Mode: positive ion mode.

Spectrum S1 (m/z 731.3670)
strong (>30%): 227.2006 [C14H27O2+] 209.1897 [C14H25O+] 163.0589 [C6H11O5+] 145.0491 [C6H9O4+] 325.1112 [C12H21O10+] 228.2033 191.1786 [C14H23+] 127.0387 [C6H7O3+]
medium (5-30%): 85.0274 [C4H5O2+] 326.1063 [C26H14+•]
Call: Likely formula C32H58O18 ([M+H]+, ion C32H59O18+). Estimated probability 0.93. RT 356 s.

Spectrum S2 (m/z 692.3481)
strong (>30%): 297.1856 [C20H25O2+] 233.1530 [C15H21O2+] 315.1931 [C20H27O3+] 161.0951 [C11H13O+] 159.1173 [C12H15+] 287.2006 [C19H27O2+] 269.1905 [C19H25O+] 187.1127 [C13H15O+] 205.1242 201.1270 [C14H17O+]
Call: Likely formula C32H50O15 ([M+NH4]+, ion C32H54NO15+). Estimated probability 0.96. RT 365 s.

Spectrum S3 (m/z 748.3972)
strong (>30%): 227.1997 [C14H27O2+] 145.0498 [C6H9O4+] 209.1898 [C14H25O+]
medium (5-30%): 191.1779 [C14H23+] 127.0376 [C6H7O3+] 163.0605 [C6H11O5+] 228.2031 325.1119 [C12H21O10+] 85.0275 [C4H5O2+] 622.0182
Call: Likely formula C32H58O18 ([M+NH4]+, ion C32H62NO18+). Estimated probability 0.94. RT 370 s.

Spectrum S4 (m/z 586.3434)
strong (>30%): 227.1996 [C14H27O2+] 209.1894 [C14H25O+] 191.1791 [C14H23+] 145.0482 [C6H9O4+] 127.0389 [C6H7O3+]
medium (5-30%): 228.2023 85.0264 109.0296 210.1951 163.0597 [C6H11O5+]
Call: Likely formula C26H48O13 ([M+NH4]+, ion C26H52NO13+). Estimated probability 0.97. RT 373 s.

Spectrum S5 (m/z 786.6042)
strong (>30%): 184.0735 [C5H15NO4P+]
medium (5-30%): 86.0976 786.5993 [C44H85NO8P+ precursor] 166.9272 573.8413 185.0739 186.0855 306.1161 506.4020 162.9893
Call: Fragments are those of a phosphatidylcholine. Mass fits PC 36:2, C44H84NO8P, as [M+H]+. Sum composition; the individual chains are not resolved. RT 656 s.

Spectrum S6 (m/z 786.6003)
strong (>30%): 184.0739 [C5H15NO4P+]
medium (5-30%): 786.5927 [C44H85NO8P+ precursor] 185.0735 83.0857 [C6H11+] 603.5229
weak (<5%): 599.4802 [C35H68O5P+] 230.1312 186.0773 641.4899 [C37H70O6P+] 188.0953
Call: phosphatidylcholine; PC 36:2; C44H84NO8P; [M+H]+. Only the total of carbons and double bonds is known. RT 689 s.

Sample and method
Source: Solanum tuberosum
MS platform: maXis Impact
Sample: material: potato tuber; treatment: Chips; flesh color: Purple; method: C18 reversed-phase, positive polarity, maXis Impact; strain: All Blue
Study: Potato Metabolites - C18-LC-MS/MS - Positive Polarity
Tags: Potato metabolites
Accession: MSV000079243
